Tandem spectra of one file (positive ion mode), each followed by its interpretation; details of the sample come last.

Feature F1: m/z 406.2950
strong (>30%): 325.2529 [C23H33O+ (CH7NO3 lost)] 371.2582 [C24H35O3+ (H2O + NH3 lost)]
medium (5-30%): 145.1011 147.1169 307.2416 [C23H31+ (CH9NO4 lost)] 335.2373 [C24H31O+ (H9NO3 lost)] 353.2486 [C24H33O2+ (2 H2O + NH3 lost)] 389.2684 [C24H37O4+ (NH3 lost)]
weak (<5%): 161.1325 [C12H17+] 211.1478 [C16H19+] 213.1643 [C16H21+]
Assignment: Ion formula C24H40NO4+; adduct and structure open. Class: Steroids and steroid derivatives. Confidence 1.00. RT 332 s.

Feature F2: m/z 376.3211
strong (>30%): 81.0701 [C6H9+] 95.0856 [C7H11+] 135.1169 149.1326 [C11H17+] 163.1481 [C12H19+] 359.2947 [C24H39O2+ (NH3 lost)] 376.3209 [C24H42NO2+ precursor]
medium (5-30%): 67.0546 [C5H7+] 83.0857 [C6H11+] 107.0855 [C8H11+] 109.1013 [C8H13+] 121.1012 123.1167 [C9H15+] 177.1637 [C13H21+] 195.1381 [C12H19O2+] 203.1795 [C15H23+] 209.1530 [C13H21O2+] 249.1853 [C16H25O2+]
Assignment: Ion formula C24H42NO2+; adduct and structure open. Confidence 1.00. RT 308 s.

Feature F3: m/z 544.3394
strong (>30%): 104.1070 [C5H14NO+] 184.0733 [C5H15NO4P+]
medium (5-30%): 60.0812 [C3H10N+] 86.0965 [C5H12N+] 124.9998 [C2H6O4P+] 544.3400 [C28H51NO7P+ precursor]
Assignment: LPC 20:4, C28H50NO7P, [M+H]+; lysophosphatidylcholine by its class-specific fragments. RT 359 s.

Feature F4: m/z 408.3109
strong (>30%): 337.2526 [C24H33O+ (H9NO3 lost)] 355.2632 [C24H35O2+ (2 H2O + NH3 lost)] 373.2737 [C24H37O3+ (H2O + NH3 lost)]
medium (5-30%): 213.1638 [C16H21+] 319.2424 [C24H31+ (H11NO4 lost)] 408.3119 [C24H42NO4+ precursor]
weak (<5%): 159.1170 [C12H15+]
Assignment: Ion formula C24H42NO4+; adduct and structure open. Confidence 1.00. RT 349 s.

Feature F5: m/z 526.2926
strong (>30%): 62.0605 [C2H8NO+] 67.0546 [C5H7+] 91.0542 [C7H7+] 93.0699 [C7H9+] 385.2739 [C25H37O3+]
medium (5-30%): 79.0544 [C6H7+] 81.0699 [C6H9+] 95.0855 [C7H11+] 98.9842 [H4O4P+] 104.1070 [C5H14NO+] 105.0701 [C8H9+] 107.0854 [C8H11+] 117.0699 [C9H9+] 119.0854 [C9H11+] 131.0857 133.1017 159.1172 [C12H15+] 184.0731 [C5H15NO4P+]
Assignment: Ion formula C27H45NO7P+; adduct and structure open. Confidence 1.00. RT 362 s.

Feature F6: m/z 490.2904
strong (>30%): 104.1070 [C5H14NO+] 431.2171 [C19H37NaO7P+ (C3H9N lost)]
medium (5-30%): 86.0966 [C5H12N+] 146.9818 [C2H5NaO4P+] 285.2425 [C17H33O3+] 490.2903 [C22H46NNaO7P+ precursor]
Assignment: [M+Na]+ of LPC 14:0, C22H46NO7P; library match, given at the level the spectrum supports. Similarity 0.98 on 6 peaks. RT 340 s.

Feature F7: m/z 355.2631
strong (>30%): 309.2575 [C23H33+ (CH2O2 lost)] 355.2632 [C24H35O2+ precursor]
medium (5-30%): 81.0700 95.0855 [C7H11+] 107.0855 [C8H11+] 109.1012 [C8H13+] 121.1011 145.1011 147.1168 149.1324 [C11H17+] 161.1324 [C12H17+] 199.1479 [C15H19+] 201.1637 [C15H21+] 213.1638 [C16H21+] 215.1794 [C16H23+] 245.1538 [C16H21O2+] 259.1693 [C17H23O2+ (C7H12 lost)] 337.2526 [C24H33O+ (H2O lost)]
Assignment: Level 2: 12-Ketolithocholic acid | C24H38O4 | [M+H-2H2O]+ | CC(CCC(=O)O)C1CCC2C3CCC4CC(O)CCC4(C)C3CC(=O)C12C. RT 314 s.

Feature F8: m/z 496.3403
strong (>30%): 104.1070 [C5H14NO+]
medium (5-30%): 86.0965 [C5H12N+] 124.9999 [C2H6O4P+] 184.0733 [C5H15NO4P+] 496.3405 [C24H51NO7P+ precursor]
Assignment: [M+H]+ of C24H50NO7P. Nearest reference: LPC 16:0; the fit is partial. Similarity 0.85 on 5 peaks. RT 335 s.

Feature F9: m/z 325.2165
strong (>30%): 167.1067 [C10H15O2+] 325.2162 [C22H29O2+ precursor]
medium (5-30%): 67.0547 [C5H7+] 79.0544 [C6H7+] 81.0701 [C6H9+] 93.0699 [C7H9+] 95.0858 [C7H11+] 107.0857 [C8H11+] 109.1013 [C8H13+] 117.0700 [C9H9+] 119.0854 [C9H11+] 131.0856 135.0805 [C9H11O+] 157.1013 [C12H13+] 159.0809 [C11H11O+] 197.1324 [C15H17+] 211.1485 [C16H19+] 307.2065 [C22H27O+ (H2O lost)]
Assignment: Ion formula C22H29O2+; adduct and structure open. Confidence 1.00. RT 289 s.

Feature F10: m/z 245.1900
strong (>30%): 161.0961 [C11H13O+ (C6H12 lost)] 245.1902 [C17H25O+ precursor]
medium (5-30%): 81.0700 [C6H9+] 95.0855 [C7H11+] 119.0855 [C9H11+] 123.0805 [C8H11O+] 133.1012 135.0804 [C9H11O+] 135.1169 143.0854 [C11H11+] 147.1169 157.1014 [C12H13+ (C5H12O lost)] 161.1326 [C12H17+ (C5H8O lost)] 163.1116 [C11H15O+ (C6H10 lost)] 175.1118 [C12H15O+ (C5H10 lost)] 185.1325 [C14H17+ (C3H8O lost)] 189.1271 [C13H17O+ (C4H8 lost)] 227.1794 [C17H23+ (H2O lost)]
Assignment: Ion formula C17H25O+; adduct and structure open. Confidence 1.00. RT 312 s.

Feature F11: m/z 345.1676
strong (>30%): 345.1675 [C18H26NaO5+ precursor]
medium (5-30%): 81.0699 [C6H9+] 259.1314 [C14H20NaO3+ (C4H6O2 lost)]
weak (<5%): 79.0545 [C6H7+] 91.0543 [C7H7+] 93.0700 [C7H9+] 95.0855 [C7H11+] 105.0700 [C8H9+] 107.0855 [C8H11+] 117.0701 [C9H9+] 119.0854 [C9H11+] 121.1009 131.0856 133.1010 143.0859 [C11H11+] 145.1011 327.1581 327.2325
Assignment: Ion formula C18H26NaO5+; adduct and structure open. Another ion of the same compound would help confirm this. Confidence 0.93. RT 280 s.

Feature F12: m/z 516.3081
strong (>30%): 104.1070 [C5H14NO+] 184.0733 [C5H15NO4P+]
medium (5-30%): 60.0812 [C3H10N+] 86.0965 [C5H12N+] 124.9998 [C2H6O4P+] 516.3083 [C26H47NO7P+ precursor]
Assignment: Level 3: LPC 18:4 | C26H46NO7P | [M+H]+. RT 330 s.

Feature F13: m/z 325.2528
strong (>30%): 145.1012 147.1169 325.2525 [C23H33O+ precursor]
medium (5-30%): 81.0701 [C6H9+] 95.0856 [C7H11+] 105.0700 [C8H9+] 107.0855 [C8H11+] 109.1013 [C8H13+] 119.0855 [C9H11+] 159.1167 [C12H15+] 161.1327 [C12H17+] 165.1274 [C11H17O+] 197.1324 [C15H17+] 199.1481 [C15H19+] 211.1483 [C16H19+] 213.1642 [C16H21+] 215.1795 [C16H23+] 307.2418 [C23H31+ (H2O lost)]
Assignment: Ion formula C23H33O+; adduct and structure open. Confidence 0.99. RT 333 s.

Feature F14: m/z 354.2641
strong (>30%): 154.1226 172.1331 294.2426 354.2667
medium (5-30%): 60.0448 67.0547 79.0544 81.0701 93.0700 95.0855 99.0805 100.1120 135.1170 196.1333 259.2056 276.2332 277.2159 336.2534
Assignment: Unassigned. RT 338 s.

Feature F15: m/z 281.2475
strong (>30%): 67.0546 [C5H7+] 69.0702 [C5H9+] 71.0858 [C5H11+] 81.0701 [C6H9+] 93.0699 [C7H9+] 95.0856 [C7H11+] 99.0805 [C6H11O+] 107.0855 [C8H11+] 109.1012 [C8H13+] 121.1012 263.2354 281.2458 [C18H33O2+ precursor]
medium (5-30%): 55.0547 [C4H7+] 79.0544 [C6H7+] 85.0649 [C5H9O+] 97.1012 [C7H13+] 139.1117 151.1119
Assignment: C18H32O2, [M+H]+: FA 18:2 or an isomer (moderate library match). Alternative with the same formula: Chaulmoogric Acid. RT 331 s.

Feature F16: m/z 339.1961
strong (>30%): 81.0700 [C6H9+] 91.0543 [C7H7+] 93.0698 [C7H9+] 105.0699 [C8H9+] 321.1852 [C22H25O2+ (H2O lost)] 339.1959 [C22H27O3+ precursor]
medium (5-30%): 57.0340 [C3H5O+] 79.0545 [C6H7+] 109.0649 [C7H9O+] 117.0698 [C9H9+] 119.0856 [C9H11+] 129.0697 [C10H9+] 131.0854 145.1014 147.0805 [C10H11O+] 155.0853 [C12H11+] 187.1117 [C13H15O+] 223.1482 [C17H19+]
Assignment: Ion formula C22H27O3+; adduct and structure open. Confidence 1.00. RT 264 s.

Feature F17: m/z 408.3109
strong (>30%): 145.1013 309.2575 [C23H33+ (CH9NO4 lost)] 355.2633 [C24H35O2+ (2 H2O + NH3 lost)] 373.2736 [C24H37O3+ (H2O + NH3 lost)]
medium (5-30%): 81.0701 [C6H9+] 95.0855 [C7H11+] 107.0854 [C8H11+] 147.1166 149.1325 [C11H17+] 159.1169 [C12H15+] 161.1329 [C12H17+] 199.1481 [C15H19+] 201.1635 [C15H21+] 213.1638 [C16H21+] 215.1790 [C16H23+] 319.2426 337.2521 [C24H33O+ (H9NO3 lost)] 391.2850 [C24H39O4+ (NH3 lost)]
Assignment: Formula C24H38O4, ion [M+NH4]+. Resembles 12-Ketolithocholic acid (CC(CCC(=O)O)C1CCC2C3CCC4CC(O)CCC4(C)C3CC(=O)C12C) but not peak for peak; possibly an isomer. RT 327 s.

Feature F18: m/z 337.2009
strong (>30%): 81.0701 [C6H9+] 83.0493 [C5H7O+] 95.0856 [C7H11+] 337.1979 [C19H29O5+ precursor]
medium (5-30%): 55.0549 [C4H7+] 67.0545 [C5H7+] 93.0701 [C7H9+] 107.0857 [C8H11+] 109.0648 [C7H9O+] 111.0440 [C6H7O2+] 119.0854 [C9H11+] 133.1008 161.0959 [C11H13O+] 175.1116 [C12H15O+] 181.0857 [C10H13O3+] 193.1221 [C12H17O2+] 241.1588 [C17H21O+ (C2H8O4 lost)] 287.1639 [C18H23O3+ (CH6O2 lost)]
Assignment: Likely formula C19H28O5 ([M+H]+, ion C19H29O5+). Confidence 0.82. RT 296 s.
Candidates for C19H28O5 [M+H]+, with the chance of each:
  miliusane I, COC1CC(=O)C2(CC(=O)OC2C=C(C)CCC=C(C)C)CC1O, p=10%
  other, p=90%

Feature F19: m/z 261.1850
strong (>30%): 91.0542 [C7H7+] 93.0698 [C7H9+] 105.0700 [C8H9+] 119.0855 [C9H11+] 131.0857 133.1013 145.1011 261.1852 [C17H25O2+ precursor]
medium (5-30%): 67.0546 [C5H7+] 79.0546 [C6H7+] 81.0700 [C6H9+] 95.0856 [C7H11+] 107.0855 [C8H11+] 117.0699 [C9H9+] 121.1014 147.1167 159.1167 [C12H15+] 243.1744 [C17H23O+ (H2O lost)]
Assignment: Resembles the [M+H-H2O]+ spectrum of FA 20:4;O (m/z 303.2319); the precursor differs by -C3H6. Ion formula C17H25O2+. The formula is firmer than the structure. RT 279 s.

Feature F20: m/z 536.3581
strong (>30%): 104.1070 [C5H14NO+] 536.3580 [C30H50NO7+ precursor]
medium (5-30%): 132.1018 [C6H14NO2+]
weak (<5%): 60.0811 [C3H10N+] 86.0965 [C5H12N+]
Assignment: Formula C30H49NO7 ([M+H]+), rings plus double bonds: 7. No structure assigned. RT 362 s.

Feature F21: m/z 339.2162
strong (>30%): 57.0340 [C3H5O+] 97.0649 [C6H9O+] 123.0804 [C8H11O+] 125.0597 [C7H9O2+] 125.0961 [C8H13O+] 159.0805 [C11H11O+] 233.1536 [C15H21O2+] 271.1693 [C18H23O2+ (CH8O3 lost)] 289.1798 [C18H25O3+ (CH6O2 lost)]
medium (5-30%): 81.0701 [C6H9+] 97.1012 [C7H13+] 107.0856 [C8H11+] 119.0855 [C9H11+] 121.1011 135.0805 [C9H11O+] 321.2059 [C19H29O4+ (H2O lost)] 321.2551 339.2156 [C19H31O5+ precursor]
Assignment: Ion formula C19H31O5+; adduct and structure open. Confidence 1.00. RT 350 s.

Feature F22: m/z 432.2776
strong (>30%): 95.0856 [C7H11+] 126.0220 [C2H8NO3S+] 208.0638
medium (5-30%): 57.0704 [C4H9+] 69.0702 [C5H9+] 81.0701 [C6H9+] 83.0493 83.0857 [C6H11+] 107.0855 [C8H11+] 109.1012 [C8H13+] 121.1012 123.1169 [C9H15+] 135.1167 137.1322 [C10H17+] 163.1118 [C11H15O+] 247.2420 289.2520 [C20H33O+] 414.2671
Assignment: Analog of FA 18:2 amide of taurine; mass difference +44.0262, +C2H4O. So [M+H]+ of C22H41NO5S. The scaffold is a hypothesis. RT 275 s.

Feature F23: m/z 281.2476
strong (>30%): 67.0546 [C5H7+] 69.0702 [C5H9+] 81.0701 [C6H9+] 93.0700 [C7H9+] 95.0492 [C6H7O+] 95.0856 [C7H11+] 109.1012 [C8H13+] 263.2369 281.2475 [C18H33O2+ precursor]
medium (5-30%): 55.0547 [C4H7+] 57.0704 [C4H9+] 71.0859 [C5H11+] 83.0857 [C6H11+] 107.0856 [C8H11+] 119.0855 [C9H11+] 121.1012 133.1011 161.1325
Assignment: Lipid FA 18:2 (C18H32O2, [M+H]+), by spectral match. The spectrum does not separate it from Chaulmoogric Acid. RT 354 s.

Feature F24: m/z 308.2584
strong (>30%): 82.0653 [C5H8N+] 308.2583 [C19H34NO2+ precursor]
medium (5-30%): 55.0547 [C4H7+] 69.0703 [C5H9+] 80.0496 [C5H6N+] 81.0700 [C6H9+] 83.0857 [C6H11+] 93.0700 [C7H9+] 94.0652 [C6H8N+] 95.0855 [C7H11+] 97.1012 [C7H13+] 110.0601 [C6H8NO+] 112.0757 [C6H10NO+] 181.1587 [C12H21O+] 290.2475 [C19H32NO+ (H2O lost)]
weak (<5%): 91.0543 [C7H7+] 107.0856 [C8H11+] 109.0647 [C7H9O+]
Assignment: Ion formula C19H34NO2+; adduct and structure open. Confidence 0.99. RT 258 s.

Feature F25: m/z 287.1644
strong (>30%): 57.0340 [C3H5O+] 159.0805 [C11H11O+] 189.0910 [C12H13O2+ (C6H10O lost)] 287.1644 [C18H23O3+ precursor]
medium (5-30%): 109.0650 [C7H9O+] 119.0856 [C9H11+] 131.0857 133.0648 [C9H9O+] 135.0806 [C9H11O+] 143.0857 [C11H11+] 145.1011 147.0804 [C10H11O+] 149.0596 [C9H9O2+] 161.0962 [C11H13O+] 173.0962 [C12H13O+] 213.1273 [C15H17O+ (C3H6O2 lost)] 215.1070 [C14H15O2+ (C4H8O lost)] 269.1535 [C18H21O2+ (H2O lost)]
Assignment: Ion formula C18H23O3+; adduct and structure open. Confidence 1.00. RT 284 s.

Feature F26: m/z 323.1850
strong (>30%): 55.0547 [C4H7+] 67.0546 [C5H7+] 79.0544 [C6H7+] 81.0701 [C6H9+] 83.0857 [C6H11+] 91.0542 [C7H7+] 93.0699 [C7H9+] 95.0855 [C7H11+] 105.0698 [C8H9+] 107.0855 [C8H11+] 111.0804 117.0699 [C9H9+] 119.0855 [C9H11+] 121.1012 131.0855 133.0649 [C9H9O+] 135.0805 [C9H11O+] 305.2448
Assignment: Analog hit: 5-[5-(acetyloxymethyl)-1,2,4a-trimethyl-7-oxo-3,4,8,8a-tetrahydro-2H-naphthalen-1-yl]-3-methylpentanoic acid | CC(=O)OCC1=CC(=O)CC2C1(C)CCC(C)C2(C)CCC(C)CC(=O)O | [M+H]+ | delta -56.0626 | -C4H8. That gives C18H26O5 ([M+H]+). The formula is firmer than the structure. RT 300 s.

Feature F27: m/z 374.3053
strong (>30%): 374.3055 [C24H40NO2+ precursor]
medium (5-30%): 81.0701 [C6H9+] 95.0855 [C7H11+] 135.1168 357.2790 [C24H37O2+ (NH3 lost)]
weak (<5%): 93.0701 [C7H9+] 107.0856 [C8H11+] 109.1013 [C8H13+] 121.1011 147.1170 149.1326 [C11H17+] 161.1327 [C12H17+] 163.1483 [C12H19+] 175.1475 [C13H19+] 215.1796 [C16H23+] 221.1542 [C14H21O2+] 247.1704 356.1926
Assignment: Ion formula C24H40NO2+; adduct and structure open. Class: Steroids and steroid derivatives. Confidence 1.00. RT 278 s.

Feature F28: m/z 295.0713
strong (>30%): 221.0709 [C14H9N2O+ (C2H2O3 lost)] 249.0660 [C15H9N2O2+ (CH2O2 lost)] 281.0556 [C15H9N2O4+ (CH2 lost)] 295.0713 [C16H11N2O4+ precursor]
medium (5-30%): 67.0546 69.0702 79.0544 81.0700 93.0699 95.0855 107.0855 109.0646 119.0854 121.1010 123.0805 193.0760 [C13H9N2+] 267.0723 277.2155
Assignment: Ion formula C16H11N2O4+; adduct and structure open. Confidence 0.99. RT 262 s.

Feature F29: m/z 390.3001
strong (>30%): 245.1535 [C16H21O2+] 309.2575 [C23H33+ (CH7NO3 lost)] 337.2525 [C24H33O+ (2 H2O + NH3 lost)] 355.2631 [C24H35O2+ (H2O + NH3 lost)] 372.2895 [C24H38NO2+ (H2O lost)] 390.3000 [C24H40NO3+ precursor]
medium (5-30%): 81.0700 [C6H9+] 107.0856 [C8H11+] 125.0961 [C8H13O+] 135.0803 [C9H11O+] 145.1011 147.1168 149.1325 [C11H17+] 163.1481 [C12H19+] 199.1482 [C15H19+] 215.1796 [C16H23+] 227.1431 319.2420 [C24H31+ (H9NO3 lost)]
Assignment: Ion formula C24H40NO3+; adduct and structure open. Class: Steroids and steroid derivatives. Confidence 0.98. RT 257 s.

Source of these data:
Source given for the study: environmental samples
MS platform: Q Exactive
Preparation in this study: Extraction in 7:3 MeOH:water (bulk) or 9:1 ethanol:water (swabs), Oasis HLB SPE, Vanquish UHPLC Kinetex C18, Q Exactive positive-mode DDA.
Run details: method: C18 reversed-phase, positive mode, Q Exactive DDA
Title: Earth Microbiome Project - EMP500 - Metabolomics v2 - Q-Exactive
